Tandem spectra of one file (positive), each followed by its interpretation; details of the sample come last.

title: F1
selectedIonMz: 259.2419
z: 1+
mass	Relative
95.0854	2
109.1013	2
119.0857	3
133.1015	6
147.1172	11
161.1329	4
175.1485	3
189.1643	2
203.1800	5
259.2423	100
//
Ion formula C19H31+; adduct and structure open. RT 28.6 min.

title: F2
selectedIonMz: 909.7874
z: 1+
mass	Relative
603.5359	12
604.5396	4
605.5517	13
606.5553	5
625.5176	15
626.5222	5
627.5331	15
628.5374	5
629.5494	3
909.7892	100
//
C57H106NaO6+; most likely C57H106O6 as [M+Na]+. No structure assigned. RT 28.9 min.

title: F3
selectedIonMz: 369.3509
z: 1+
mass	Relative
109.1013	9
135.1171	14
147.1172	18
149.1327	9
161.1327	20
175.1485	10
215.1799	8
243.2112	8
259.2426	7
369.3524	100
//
Ion formula C27H45+; adduct and structure open. Class: Steroids and steroid derivatives. RT 28.9 min.

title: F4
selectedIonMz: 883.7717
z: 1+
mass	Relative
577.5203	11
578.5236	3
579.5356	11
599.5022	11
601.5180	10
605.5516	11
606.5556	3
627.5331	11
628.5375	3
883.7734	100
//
C55H104NaO6+; most likely C55H104O6 as [M+Na]+. No structure assigned. Class: Glycerolipids. RT 28.9 min.

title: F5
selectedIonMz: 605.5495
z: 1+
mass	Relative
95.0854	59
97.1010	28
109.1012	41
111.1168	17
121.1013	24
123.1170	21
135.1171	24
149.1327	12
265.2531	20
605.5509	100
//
Ion formula C39H73O4+; adduct and structure open. Class: Glycerolipids. RT 28.9 min.

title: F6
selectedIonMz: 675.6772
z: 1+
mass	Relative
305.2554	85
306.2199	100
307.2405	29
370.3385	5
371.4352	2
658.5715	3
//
Unassigned. RT 29.3 min.

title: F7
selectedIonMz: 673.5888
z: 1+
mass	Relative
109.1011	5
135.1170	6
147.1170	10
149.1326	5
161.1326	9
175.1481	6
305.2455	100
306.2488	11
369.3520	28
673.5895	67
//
C45H78NaO2+; most likely C45H78O2 as [M+Na]+. No structure assigned. RT 29.4 min.

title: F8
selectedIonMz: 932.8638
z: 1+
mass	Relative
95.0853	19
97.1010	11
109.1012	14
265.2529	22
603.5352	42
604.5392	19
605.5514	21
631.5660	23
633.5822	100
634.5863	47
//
Level 3: TG 56:2 | C59H110O6 | [M+NH4]+. Only the total of carbons and double bonds is known. RT 29.5 min.

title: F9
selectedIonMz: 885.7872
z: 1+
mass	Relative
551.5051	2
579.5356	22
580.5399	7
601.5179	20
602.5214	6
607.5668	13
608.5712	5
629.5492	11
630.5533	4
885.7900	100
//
C55H106NaO6+; most likely C55H106O6 as [M+Na]+. No structure assigned. Class: Glycerolipids. RT 29.5 min.

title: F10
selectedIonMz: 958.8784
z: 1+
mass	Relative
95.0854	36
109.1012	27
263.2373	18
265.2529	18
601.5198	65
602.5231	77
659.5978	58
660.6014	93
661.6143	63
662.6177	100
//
triacylglycerol; TG 58:3; C61H112O6; [M+NH4]+. RT 29.5 min.

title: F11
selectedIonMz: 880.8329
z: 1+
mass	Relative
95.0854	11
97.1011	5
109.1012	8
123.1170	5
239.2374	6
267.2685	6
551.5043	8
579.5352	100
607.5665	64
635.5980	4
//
triacylglycerol; TG 52:0; C55H106O6; [M+NH4]+. Sum composition; the individual chains are not resolved. RT 29.6 min.

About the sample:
Sample origin: Homo sapiens
MS platform: LTQ Velos ETD
This injection: clinical group: reference population, no known metabolic disease; material: blood plasma; method: LC-MS/MS lipidomics positive mode
Data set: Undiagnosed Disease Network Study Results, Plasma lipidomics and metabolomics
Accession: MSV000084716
